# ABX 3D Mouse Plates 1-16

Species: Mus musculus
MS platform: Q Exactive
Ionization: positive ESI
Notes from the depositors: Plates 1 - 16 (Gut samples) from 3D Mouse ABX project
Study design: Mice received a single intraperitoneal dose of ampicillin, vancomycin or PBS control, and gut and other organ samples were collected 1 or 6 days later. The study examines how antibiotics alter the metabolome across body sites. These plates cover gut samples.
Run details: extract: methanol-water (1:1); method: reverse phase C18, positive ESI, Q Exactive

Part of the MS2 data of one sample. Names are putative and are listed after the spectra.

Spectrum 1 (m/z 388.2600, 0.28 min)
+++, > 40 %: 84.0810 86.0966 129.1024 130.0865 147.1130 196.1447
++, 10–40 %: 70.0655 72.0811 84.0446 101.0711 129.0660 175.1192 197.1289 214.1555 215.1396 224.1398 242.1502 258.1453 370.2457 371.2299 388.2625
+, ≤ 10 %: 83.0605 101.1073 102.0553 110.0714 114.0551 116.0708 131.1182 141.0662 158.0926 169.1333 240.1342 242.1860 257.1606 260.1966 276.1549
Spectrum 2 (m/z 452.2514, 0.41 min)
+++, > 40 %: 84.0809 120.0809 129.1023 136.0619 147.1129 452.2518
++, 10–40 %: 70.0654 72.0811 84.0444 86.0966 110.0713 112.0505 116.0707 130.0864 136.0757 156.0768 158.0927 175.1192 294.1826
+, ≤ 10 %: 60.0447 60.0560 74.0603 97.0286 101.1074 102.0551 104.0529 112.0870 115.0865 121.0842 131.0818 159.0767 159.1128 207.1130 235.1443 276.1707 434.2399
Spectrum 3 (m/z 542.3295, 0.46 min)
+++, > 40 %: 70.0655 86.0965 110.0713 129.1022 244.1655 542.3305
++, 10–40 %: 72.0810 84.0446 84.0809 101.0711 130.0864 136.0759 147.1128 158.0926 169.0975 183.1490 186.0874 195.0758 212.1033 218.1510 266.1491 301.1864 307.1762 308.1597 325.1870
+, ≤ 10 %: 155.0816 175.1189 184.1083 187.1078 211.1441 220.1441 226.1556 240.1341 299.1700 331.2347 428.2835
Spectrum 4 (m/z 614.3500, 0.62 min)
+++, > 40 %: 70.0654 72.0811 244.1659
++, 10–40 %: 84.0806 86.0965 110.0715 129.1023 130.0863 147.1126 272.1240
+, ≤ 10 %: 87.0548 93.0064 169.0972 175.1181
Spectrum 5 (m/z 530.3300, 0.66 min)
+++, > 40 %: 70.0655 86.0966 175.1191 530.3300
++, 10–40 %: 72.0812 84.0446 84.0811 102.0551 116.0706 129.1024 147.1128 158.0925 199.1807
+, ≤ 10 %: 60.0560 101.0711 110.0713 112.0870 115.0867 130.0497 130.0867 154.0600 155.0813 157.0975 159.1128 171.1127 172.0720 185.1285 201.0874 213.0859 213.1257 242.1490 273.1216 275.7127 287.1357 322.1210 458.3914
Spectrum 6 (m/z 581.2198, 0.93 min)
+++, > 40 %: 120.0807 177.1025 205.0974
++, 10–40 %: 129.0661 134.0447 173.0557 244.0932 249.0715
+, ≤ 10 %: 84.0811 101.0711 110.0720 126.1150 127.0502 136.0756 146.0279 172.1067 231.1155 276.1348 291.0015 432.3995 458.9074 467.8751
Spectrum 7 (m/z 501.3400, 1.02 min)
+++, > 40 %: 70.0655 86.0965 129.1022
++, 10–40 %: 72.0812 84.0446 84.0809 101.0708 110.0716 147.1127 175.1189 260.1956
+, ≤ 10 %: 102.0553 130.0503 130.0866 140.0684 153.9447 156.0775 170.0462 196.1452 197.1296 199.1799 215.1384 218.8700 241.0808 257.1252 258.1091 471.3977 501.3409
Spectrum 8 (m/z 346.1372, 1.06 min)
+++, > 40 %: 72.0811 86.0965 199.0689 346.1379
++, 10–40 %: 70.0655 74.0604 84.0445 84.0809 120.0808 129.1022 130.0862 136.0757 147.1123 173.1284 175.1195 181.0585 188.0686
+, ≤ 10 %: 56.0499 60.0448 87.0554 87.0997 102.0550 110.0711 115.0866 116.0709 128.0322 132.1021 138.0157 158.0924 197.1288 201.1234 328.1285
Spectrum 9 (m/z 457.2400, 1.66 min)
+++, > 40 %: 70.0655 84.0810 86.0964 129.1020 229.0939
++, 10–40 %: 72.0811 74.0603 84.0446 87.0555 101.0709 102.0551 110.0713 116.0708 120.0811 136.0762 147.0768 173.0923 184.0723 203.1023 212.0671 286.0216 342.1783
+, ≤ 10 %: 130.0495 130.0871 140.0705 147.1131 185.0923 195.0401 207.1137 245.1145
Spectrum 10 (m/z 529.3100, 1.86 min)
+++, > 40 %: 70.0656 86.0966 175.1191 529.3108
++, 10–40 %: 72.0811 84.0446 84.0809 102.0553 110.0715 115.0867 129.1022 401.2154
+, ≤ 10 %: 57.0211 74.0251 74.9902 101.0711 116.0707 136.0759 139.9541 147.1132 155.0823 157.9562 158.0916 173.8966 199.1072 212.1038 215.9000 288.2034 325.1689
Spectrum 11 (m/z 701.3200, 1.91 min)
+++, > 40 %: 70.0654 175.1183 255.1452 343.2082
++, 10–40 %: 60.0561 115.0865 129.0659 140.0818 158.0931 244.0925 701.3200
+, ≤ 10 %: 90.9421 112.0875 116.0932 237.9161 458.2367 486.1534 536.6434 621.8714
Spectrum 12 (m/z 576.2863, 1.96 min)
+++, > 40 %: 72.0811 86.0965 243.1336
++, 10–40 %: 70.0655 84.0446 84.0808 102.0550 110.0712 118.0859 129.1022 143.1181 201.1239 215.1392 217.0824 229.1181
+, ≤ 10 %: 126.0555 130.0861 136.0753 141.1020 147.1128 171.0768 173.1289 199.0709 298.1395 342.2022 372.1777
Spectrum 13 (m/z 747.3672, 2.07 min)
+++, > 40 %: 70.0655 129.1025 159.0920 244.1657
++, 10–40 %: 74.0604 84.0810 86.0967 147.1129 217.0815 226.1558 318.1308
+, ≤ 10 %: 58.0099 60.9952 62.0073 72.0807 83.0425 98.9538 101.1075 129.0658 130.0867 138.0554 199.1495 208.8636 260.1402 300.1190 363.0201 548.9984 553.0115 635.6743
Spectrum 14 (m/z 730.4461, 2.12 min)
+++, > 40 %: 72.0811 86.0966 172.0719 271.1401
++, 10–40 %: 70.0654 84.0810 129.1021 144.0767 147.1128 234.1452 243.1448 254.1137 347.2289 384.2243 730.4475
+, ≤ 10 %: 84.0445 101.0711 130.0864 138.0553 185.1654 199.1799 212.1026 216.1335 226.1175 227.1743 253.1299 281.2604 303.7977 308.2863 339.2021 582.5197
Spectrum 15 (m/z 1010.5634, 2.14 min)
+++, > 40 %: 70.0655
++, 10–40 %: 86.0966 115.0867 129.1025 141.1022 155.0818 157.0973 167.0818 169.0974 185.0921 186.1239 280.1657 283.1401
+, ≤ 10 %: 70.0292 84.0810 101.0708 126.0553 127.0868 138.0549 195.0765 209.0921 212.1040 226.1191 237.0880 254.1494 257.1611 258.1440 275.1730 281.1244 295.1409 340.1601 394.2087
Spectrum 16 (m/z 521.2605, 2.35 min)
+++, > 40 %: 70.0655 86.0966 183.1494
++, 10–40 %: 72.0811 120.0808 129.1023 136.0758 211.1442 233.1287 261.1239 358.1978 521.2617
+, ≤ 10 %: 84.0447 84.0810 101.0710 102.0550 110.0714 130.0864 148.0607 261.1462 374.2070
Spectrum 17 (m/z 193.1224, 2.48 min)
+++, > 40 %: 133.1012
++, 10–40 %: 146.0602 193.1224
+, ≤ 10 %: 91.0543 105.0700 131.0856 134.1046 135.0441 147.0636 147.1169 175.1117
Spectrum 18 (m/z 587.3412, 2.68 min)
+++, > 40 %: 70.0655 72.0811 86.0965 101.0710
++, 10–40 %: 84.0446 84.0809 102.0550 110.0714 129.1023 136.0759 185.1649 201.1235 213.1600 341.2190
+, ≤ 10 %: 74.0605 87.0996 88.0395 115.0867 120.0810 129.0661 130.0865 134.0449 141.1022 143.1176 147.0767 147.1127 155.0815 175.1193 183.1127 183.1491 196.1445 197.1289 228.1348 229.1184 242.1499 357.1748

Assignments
1 (388.2600): Ion C22H34N3O3+; neutral C22H33N3O3, RDBE 8; structure open.
Peak assignments: 70.0655 C4H8N+; 72.0811 C4H10N+; 83.0605 C4H7N2+; 84.0446 C4H6NO+; 84.0810 C5H10N+; 86.0966 C5H12N+; 101.0711 C4H9N2O+; 101.1073 C5H13N2+; 102.0553 C4H8NO2+; 110.0714 C5H8N3+; 114.0551 C5H8NO2+; 116.0708 C5H10NO2+; 129.0660 C5H9N2O2+; 129.1024 C6H13N2O+; 130.0865 C6H12NO2+; 131.1182 C6H15N2O+; 141.0662 C6H9N2O2+; 147.1130 C6H15N2O2+; 158.0926 C6H12N3O2+; 169.1333 C9H17N2O+; 196.1447 C10H18N3O+ loss of C12H16O2; 197.1289 C10H17N2O2+ loss of C12H17NO; 214.1555 C10H20N3O2+ loss of C12H14O; 215.1396 C10H19N2O3+ loss of C12H15N; 224.1398 C11H18N3O2+ loss of C11H16O; 240.1342 C11H18N3O3+ loss of C11H16; 242.1502 C11H20N3O3+ loss of C11H14; 242.1860 C12H24N3O2+ loss of C10H10O; 260.1966 C12H26N3O3+ loss of C10H8; 388.2625 C22H34N3O3+ precursor
2 (452.2514): C21H34N5O6+; most likely C21H33N5O6 as [M+H]+. No structure assigned. Likely class: Polypeptides.
Peak assignments: 70.0654 C4H8N+; 72.0811 C4H10N+; 74.0603 C3H8NO+; 84.0444 C4H6NO+; 84.0809 C5H10N+; 86.0966 C5H12N+; 97.0286 C5H5O2+; 102.0551 C4H8NO2+; 110.0713 C5H8N3+; 112.0505 C4H6N3O+; 115.0865 C5H11N2O+; 116.0707 C5H10NO2+; 120.0809 C8H10N+; 129.1023 C6H13N2O+; 130.0864 C6H12NO2+; 131.0818 C5H11N2O2+; 136.0619 C5H6N5+; 136.0757 C8H10NO+; 147.1129 C6H15N2O2+; 156.0768 C6H10N3O2+; 158.0927 C6H12N3O2+; 159.0767 C6H11N2O3+; 175.1192 C6H15N4O2+; 207.1130 C11H15N2O2+; 235.1443 C13H19N2O2+; 434.2399 C21H32N5O5+ loss of H2O; 452.2518 C21H34N5O6+ precursor
Chance of each structure for C21H33N5O6 [M+H]+: CC(N)C(=O)NC(CO)C(=O)NC(Cc1ccccc1)C(=O)NC(CCCCN)C(=O)O (in silico), p=0.15; CC(NC(=O)C(N)CO)C(=O)NC(Cc1ccccc1)C(=O)NC(CCCCN)C(=O)O (in silico), p=0.03; something else, p=0.82
3 (542.3295): C24H44N7O7+; most likely C24H43N7O7 as [M+H]+. No structure assigned. Likely class: Polypeptides.
Peak assignments: 70.0655 C4H8N+; 72.0810 C4H10N+; 84.0446 C4H6NO+; 84.0809 C5H10N+; 86.0965 C5H12N+; 101.0711 C4H9N2O+; 110.0713 C5H8N3+; 129.1022 C6H13N2O+; 130.0864 C6H12NO2+; 136.0759 C8H10NO+; 147.1128 C6H15N2O2+; 155.0816 C7H11N2O2+; 158.0926 C6H12N3O2+; 169.0975 C8H13N2O2+; 175.1189 C6H15N4O2+; 183.1490 C10H19N2O+; 184.1083 C8H14N3O2+; 186.0874 C7H12N3O3+; 187.1078 C8H15N2O3+; 195.0758 C9H11N2O3+; 211.1441 C11H19N2O2+; 212.1033 C9H14N3O3+; 218.1510 C9H20N3O3+; 220.1441 C12H18N3O+; 226.1556 C11H20N3O2+; 240.1341 C11H18N3O3+; 244.1655 C11H22N3O3+; 301.1864 C13H25N4O4+; 325.1870 C15H25N4O4+; 331.2347 C15H31N4O4+; 428.2835 C15H38N7O7+ loss of C9H6; 542.3305 C24H44N7O7+ precursor
Chance of each structure for C24H43N7O7 [M+H]+: CC(C)CC(NC(=O)C1CCCN1C(=O)C(N)CC(N)=O)C(=O)NC(C)C(=O)NC(CCCCN)C(=O)O (in silico), p=0.15; something else, p=0.85
4 (614.3500): Composition C27H48N7O9+; not identified further.
Peak assignments: 70.0654 C4H8N+; 72.0811 C4H10N+; 84.0806 C5H10N+; 86.0965 C5H12N+; 87.0548 C3H7N2O+; 110.0715 C5H8N3+; 129.1023 C6H13N2O+; 130.0863 C6H12NO2+; 147.1126 C6H15N2O2+; 169.0972 C8H13N2O2+; 244.1659 C11H22N3O3+; 272.1240 C11H18N3O5+
5 (530.3300): C23H44N7O7+; most likely C23H43N7O7 as [M+H]+. No structure assigned. Likely class: Polypeptides.
Peak assignments: 70.0655 C4H8N+; 72.0812 C4H10N+; 84.0446 C4H6NO+; 84.0811 C5H10N+; 86.0966 C5H12N+; 101.0711 C4H9N2O+; 102.0551 C4H8NO2+; 110.0713 C5H8N3+; 112.0870 C5H10N3+; 115.0867 C5H11N2O+; 116.0706 C5H10NO2+; 129.1024 C6H13N2O+; 130.0867 C6H12NO2+; 147.1128 C6H15N2O2+; 155.0813 C7H11N2O2+; 157.0975 C7H13N2O2+; 158.0925 C6H12N3O2+; 159.1128 C7H15N2O2+; 171.1127 C8H15N2O2+; 172.0720 C6H10N3O3+; 175.1191 C6H15N4O2+; 185.1285 C9H17N2O2+; 199.1807 C11H23N2O+; 201.0874 C8H13N2O4+; 287.1357 C11H19N4O5+; 530.3300 C23H44N7O7+ precursor
6 (581.2198): C24H33N6O11+; most likely C24H32N6O11 as [M+H]+. No structure assigned. Likely class: Carboxylic acids and derivatives.
Peak assignments: 84.0811 C5H10N+; 101.0711 C4H9N2O+; 110.0720 C5H8N3+; 120.0807 C8H10N+; 127.0502 C5H7N2O2+; 129.0661 C5H9N2O2+; 134.0447 C4H8NO4+; 136.0756 C8H10NO+; 173.0557 C6H9N2O4+; 177.1025 C10H13N2O+; 205.0974 C11H13N2O2+; 244.0932 C9H14N3O5+; 249.0715 C8H13N2O7+; 276.1348 C14H18N3O3+
Chance of each structure for C24H32N6O11 [M+H]+: CC(NC(=O)C(Cc1ccccc1)NC(=O)CN)C(=O)NCC(=O)NC(CC(=O)O)C(=O)NC(CC(=O)O)C(=O)O (in silico), p=0.14; something else, p=0.86
7 (501.3400): C23H45N6O6+; most likely C23H44N6O6 as [M+H]+. No structure assigned. Likely class: Polypeptides.
Peak assignments: 70.0655 C4H8N+; 72.0812 C4H10N+; 84.0446 C4H6NO+; 84.0809 C5H10N+; 86.0965 C5H12N+; 101.0708 C4H9N2O+; 102.0553 C4H8NO2+; 110.0716 C5H8N3+; 129.1022 C6H13N2O+; 130.0503 C5H8NO3+; 130.0866 C6H12NO2+; 147.1127 C6H15N2O2+; 156.0775 C6H10N3O2+; 175.1189 C6H15N4O2+; 196.1452 C10H18N3O+; 197.1296 C10H17N2O2+; 199.1799 C11H23N2O+; 215.1384 C10H19N2O3+; 257.1252 C10H17N4O4+; 258.1091 C10H16N3O5+; 501.3409 C23H45N6O6+ precursor
Chance of each structure for C23H44N6O6 [M+H]+: CCC(C)C(NC(=O)C(N)CCC(N)=O)C(=O)NC(CC(C)C)C(=O)NC(CCCCN)C(=O)O (in silico), p=0.04; CC(C)CC(NC(=O)C(N)CCC(N)=O)C(=O)NC(CC(C)C)C(=O)NC(CCCCN)C(=O)O (in silico), p=0.04; CCC(C)C(NC(=O)C(N)CCC(N)=O)C(=O)NC(C(=O)NC(CCCCN)C(=O)O)C(C)CC (in silico), p=0.03; something else, p=0.89
8 (346.1372): C15H21N3NaO5+; most likely C15H21N3O5 as [M+Na]+. No structure assigned.
Peak assignments: 56.0499 C3H6N+; 60.0448 C2H6NO+; 70.0655 C4H8N+; 72.0811 C4H10N+; 74.0604 C3H8NO+; 84.0445 C4H6NO+; 84.0809 C5H10N+; 86.0965 C5H12N+; 102.0550 C4H8NO2+; 110.0711 C5H8N3+; 115.0866 C5H11N2O+; 120.0808 C8H10N+; 128.0322 C3H7NNaO3+; 129.1022 C6H13N2O+; 130.0862 C6H12NO2+; 136.0757 C8H10NO+; 138.0157 C4H5NNaO3+; 147.1123 C6H15N2O2+ loss of C9H6NNaO3; 158.0924 C6H12N3O2+ loss of C9H9NaO3; 173.1284 C8H17N2O2+ loss of C7H4NNaO3; 181.0585 C6H10N2NaO3+ loss of C9H11NO2; 188.0686 C9H11NNaO2+ loss of C6H10N2O3; 199.0689 C6H12N2NaO4+ loss of C9H9NO; 346.1379 C15H21N3NaO5+ precursor
Chance of each structure for C15H21N3O5 [M+Na]+: Ser-Ala-Phe, CC(NC(=O)C(N)CO)C(=O)NC(Cc1ccccc1)C(=O)O, p=0.13; Ala-Ser-Phe, CC(N)C(=O)NC(CO)C(=O)NC(Cc1ccccc1)C(=O)O, p=0.05; something else, p=0.82
9 (457.2400): C19H33N6O7+; most likely C19H32N6O7 as [M+H]+. No structure assigned. Likely class: Polypeptides.
Peak assignments: 70.0655 C4H8N+; 72.0811 C4H10N+; 74.0603 C3H8NO+; 84.0446 C4H6NO+; 84.0810 C5H10N+; 86.0964 C5H12N+; 87.0555 C3H7N2O+; 101.0709 C4H9N2O+; 102.0551 C4H8NO2+; 110.0713 C5H8N3+; 116.0708 C5H10NO2+; 120.0811 C8H10N+; 129.1020 C6H13N2O+; 130.0495 C5H8NO3+; 130.0871 C6H12NO2+; 136.0762 C8H10NO+; 140.0705 C7H10NO2+; 147.0768 C5H11N2O3+; 147.1131 C6H15N2O2+; 173.0923 C7H13N2O3+; 184.0723 C7H10N3O3+; 185.0923 C8H13N2O3+; 195.0401 C8H7N2O4+; 203.1023 C8H15N2O4+; 207.1137 C11H15N2O2+; 212.0671 C8H10N3O4+; 229.0939 C8H13N4O4+; 342.1783 C14H24N5O5+ loss of C5H9NO2
Chance of each structure for C19H32N6O7 [M+H]+: CC(C)CC(NC(=O)C(CC(N)=O)NC(=O)C(N)CC(N)=O)C(=O)N1CCCC1C(=O)O (in silico), p=0.11; CCC(C)C(NC(=O)C(CC(N)=O)NC(=O)C(N)CC(N)=O)C(=O)N1CCCC1C(=O)O (in silico), p=0.05; something else, p=0.84
10 (529.3100): C22H41N8O7+; most likely C22H40N8O7 as [M+H]+. No structure assigned. Likely class: Polypeptides.
Peak assignments: 70.0656 C4H8N+; 72.0811 C4H10N+; 84.0446 C4H6NO+; 84.0809 C5H10N+; 86.0966 C5H12N+; 101.0711 C4H9N2O+; 102.0553 C4H8NO2+; 110.0715 C5H8N3+; 115.0867 C5H11N2O+; 116.0707 C5H10NO2+; 129.1022 C6H13N2O+; 136.0759 C8H10NO+; 147.1132 C6H15N2O2+; 155.0823 C7H11N2O2+; 158.0916 C6H12N3O2+; 175.1191 C6H15N4O2+; 199.1072 C9H15N2O3+; 212.1038 C9H14N3O3+; 288.2034 C12H26N5O3+; 401.2154 C16H29N6O6+ loss of C6H12N2O; 529.3108 C22H41N8O7+ precursor
Chance of each structure for C22H40N8O7 [M+H]+: N=C(N)NCCCC(NC(=O)C(CCC(=O)O)NC(=O)C1CCCN1)C(=O)NC(CCCCN)C(=O)O (in silico), p=0.07; N=C(N)NCCCC(N)C(=O)N1CCCC1C(=O)NC(CCC(=O)O)C(=O)NC(CCCCN)C(=O)O (in silico), p=0.03; N=C(N)NCCCC(NC(=O)C(CCC(=O)O)NC(=O)C1CCCN1C(=O)C(N)CCCCN)C(=O)O (in silico), p=0.03; something else, p=0.87
11 (701.3200): C27H45N10O12+; most likely C27H44N10O12 as [M+H]+. No structure assigned.
Peak assignments: 70.0654 C4H8N+; 112.0875 C5H10N3+; 115.0865 C5H11N2O+; 129.0659 C5H9N2O2+; 140.0818 C6H10N3O+; 158.0931 C6H12N3O2+; 175.1183 C6H15N4O2+; 244.0925 C9H14N3O5+; 486.1534 C12H24N9O12+; 701.3200 C27H45N10O12+ precursor
Chance of each structure for C27H44N10O12 [M+H]+: CC(N)C(=O)NCC(=O)NC(CC(=O)O)C(=O)NC(CC(=O)O)C(=O)NC(C)C(=O)N1CCCC1C(=O)NC(CCCN=C(N)N)C(=O)O, p=0.18; something else, p=0.82
12 (576.2863): C24H42N5O11+; most likely C24H41N5O11 as [M+H]+. No structure assigned.
Peak assignments: 70.0655 C4H8N+; 72.0811 C4H10N+; 84.0446 C4H6NO+; 84.0808 C5H10N+; 86.0965 C5H12N+; 102.0550 C4H8NO2+; 110.0712 C5H8N3+; 118.0859 C5H12NO2+; 129.1022 C6H13N2O+; 130.0861 C6H12NO2+; 143.1181 C7H15N2O+; 147.1128 C6H15N2O2+; 173.1289 C8H17N2O2+; 199.0709 C8H11N2O4+; 201.1239 C9H17N2O3+; 215.1392 C10H19N2O3+; 217.0824 C8H13N2O5+; 229.1181 C10H17N2O4+; 243.1336 C11H19N2O4+
13 (747.3672): C34H51N8O11+; most likely C34H50N8O11 as [M+H]+. No structure assigned. Likely class: Polypeptides.
Peak assignments: 70.0655 C4H8N+; 72.0807 C4H10N+; 74.0604 C3H8NO+; 84.0810 C5H10N+; 86.0967 C5H12N+; 101.1075 C5H13N2+; 129.0658 C5H9N2O2+; 129.1025 C6H13N2O+; 130.0867 C6H12NO2+; 138.0554 C7H8NO2+; 147.1129 C6H15N2O2+; 159.0920 C10H11N2+; 217.0815 C8H13N2O5+; 226.1558 C11H20N3O2+; 244.1657 C11H22N3O3+; 260.1402 C14H18N3O2+; 300.1190 C12H18N3O6+; 363.0201 C13H7N4O9+
Chance of each structure for C34H50N8O11 [M+H]+: CC(O)C(N)C(=O)NC(CC(=O)O)C(=O)NC(C(=O)NC(Cc1c[nH]c2ccccc12)C(=O)N1CCCC1C(=O)NC(CCCCN)C(=O)O)C(C)O (in silico), p=0.13; something else, p=0.87
14 (730.4461): C32H60N9O10+; most likely C32H59N9O10 as [M+H]+. No structure assigned. Likely class: Carboxylic acids and derivatives.
Peak assignments: 70.0654 C4H8N+; 72.0811 C4H10N+; 84.0810 C5H10N+; 86.0966 C5H12N+; 101.0711 C4H9N2O+; 129.1021 C6H13N2O+; 130.0864 C6H12NO2+; 144.0767 C5H10N3O2+; 147.1128 C6H15N2O2+; 172.0719 C6H10N3O3+; 199.1799 C11H23N2O+; 234.1452 C9H20N3O4+; 243.1448 C10H19N4O3+; 253.1299 C11H17N4O3+; 254.1137 C11H16N3O4+; 347.2289 C15H31N4O5+; 730.4475 C32H60N9O10+ precursor
15 (1010.5634): Composition C44H76N13O14+; not identified further.
Peak assignments: 70.0655 C4H8N+; 86.0966 C5H12N+; 101.0708 C4H9N2O+; 115.0867 C5H11N2O+; 127.0868 C6H11N2O+; 129.1025 C6H13N2O+; 141.1022 C7H13N2O+; 155.0818 C7H11N2O2+; 157.0973 C7H13N2O2+; 167.0818 C8H11N2O2+; 169.0974 C8H13N2O2+; 185.0921 C8H13N2O3+; 186.1239 C8H16N3O2+; 226.1191 C10H16N3O3+; 257.1611 C11H21N4O3+; 280.1657 C14H22N3O3+; 340.1601 C13H26NO9+
16 (521.2605): C25H37N4O8+; most likely C25H36N4O8 as [M+H]+. No structure assigned. Likely class: Polypeptides.
Peak assignments: 70.0655 C4H8N+; 72.0811 C4H10N+; 84.0447 C4H6NO+; 84.0810 C5H10N+; 86.0966 C5H12N+; 101.0710 C4H9N2O+; 110.0714 C5H8N3+; 120.0808 C8H10N+; 129.1023 C6H13N2O+; 136.0758 C8H10NO+; 148.0607 C5H10NO4+; 183.1494 C10H19N2O+; 211.1442 C11H19N2O2+; 233.1287 C13H17N2O2+; 261.1239 C14H17N2O3+; 358.1978 C16H28N3O6+ loss of C9H9NO2; 374.2070 C20H28N3O4+ loss of C5H9NO4; 521.2617 C25H37N4O8+ precursor
Chance of each structure for C25H36N4O8 [M+H]+: CCC(C)C(NC(=O)C1CCCN1C(=O)C(N)Cc1ccc(O)cc1)C(=O)NC(CCC(=O)O)C(=O)O (in silico), p=0.15; CC(C)CC(NC(=O)C1CCCN1C(=O)C(N)Cc1ccc(O)cc1)C(=O)NC(CCC(=O)O)C(=O)O (in silico), p=0.05; something else, p=0.80
17 (193.1224): Composition C12H17O2+; not identified further.
Peak assignments: 91.0543 C7H7+ loss of C5H10O2; 105.0700 C8H9+ loss of C4H8O2; 131.0856 C10H11+ loss of C2H6O2; 133.1012 C10H13+ loss of C2H4O2; 135.0441 C8H7O2+ loss of C4H10; 147.1169 C11H15+ loss of CH2O2; 175.1117 C12H15O+ loss of H2O; 193.1224 C12H17O2+ precursor
Chance of each structure for C12H16O2 [M+H]+: CC(=O)OC1CC2CC1C1CC=CC21, p=0.22; C=C(C)C1C=CC2(C)OC(=O)CC2C1, p=0.06; something else, p=0.72
18 (587.3412): C26H47N6O9+; most likely C26H46N6O9 as [M+H]+. No structure assigned. Likely class: Carboxylic acids and derivatives.
Peak assignments: 70.0655 C4H8N+; 72.0811 C4H10N+; 74.0605 C3H8NO+; 84.0446 C4H6NO+; 84.0809 C5H10N+; 86.0965 C5H12N+; 88.0395 C3H6NO2+; 101.0710 C4H9N2O+; 102.0550 C4H8NO2+; 110.0714 C5H8N3+; 115.0867 C5H11N2O+; 120.0810 C8H10N+; 129.0661 C5H9N2O2+; 129.1023 C6H13N2O+; 130.0865 C6H12NO2+; 134.0449 C4H8NO4+; 136.0759 C8H10NO+; 141.1022 C7H13N2O+; 143.1176 C7H15N2O+; 147.0767 C5H11N2O3+; 147.1127 C6H15N2O2+; 155.0815 C7H11N2O2+; 175.1193 C6H15N4O2+; 183.1127 C9H15N2O2+; 183.1491 C10H19N2O+; 185.1649 C10H21N2O+; 196.1445 C10H18N3O+; 197.1289 C10H17N2O2+; 201.1235 C9H17N2O3+; 213.1600 C11H21N2O2+; 228.1348 C10H18N3O3+; 229.1184 C10H17N2O4+; 242.1499 C11H20N3O3+; 341.2190 C16H29N4O4+
